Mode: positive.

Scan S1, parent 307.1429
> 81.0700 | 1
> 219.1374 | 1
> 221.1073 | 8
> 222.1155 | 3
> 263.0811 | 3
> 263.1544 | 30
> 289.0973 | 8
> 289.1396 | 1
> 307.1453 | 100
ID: Unknown. Observed at 3.3 min.

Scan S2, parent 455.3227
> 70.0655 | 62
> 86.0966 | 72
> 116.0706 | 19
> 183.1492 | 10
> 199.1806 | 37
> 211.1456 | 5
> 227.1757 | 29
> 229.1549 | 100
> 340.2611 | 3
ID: C23H43N4O5+; most likely C23H42N4O5 as [M+H]+. No structure assigned. Class: Polypeptides. Estimated probability 0.98. Observed at 3.4 min.
Peak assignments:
  229.1549 C11H21N2O3+
  227.1757 C12H23N2O2+
  199.1806 C11H23N2O+
  183.1492 C10H19N2O+
  116.0706 C5H10NO2+
  86.0966 C5H12N+
  70.0655 C4H8N+

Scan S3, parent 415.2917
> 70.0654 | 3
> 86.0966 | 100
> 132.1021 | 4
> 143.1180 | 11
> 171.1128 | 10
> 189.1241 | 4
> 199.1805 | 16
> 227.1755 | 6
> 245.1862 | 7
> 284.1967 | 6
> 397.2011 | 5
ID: C20H39N4O5+; most likely C20H38N4O5 as [M+H]+. No structure assigned. Class: Polypeptides. Estimated probability 0.97. Observed at 3.4 min.
Peak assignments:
  284.1967 C14H26N3O3+
  245.1862 C12H25N2O3+
  227.1755 C12H23N2O2+
  199.1805 C11H23N2O+
  171.1128 C8H15N2O2+
  143.1180 C7H15N2O+
  132.1021 C6H14NO2+
  86.0966 C5H12N+

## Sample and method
Source given for the study: environmental samples
Acquired on: Q Exactive
Run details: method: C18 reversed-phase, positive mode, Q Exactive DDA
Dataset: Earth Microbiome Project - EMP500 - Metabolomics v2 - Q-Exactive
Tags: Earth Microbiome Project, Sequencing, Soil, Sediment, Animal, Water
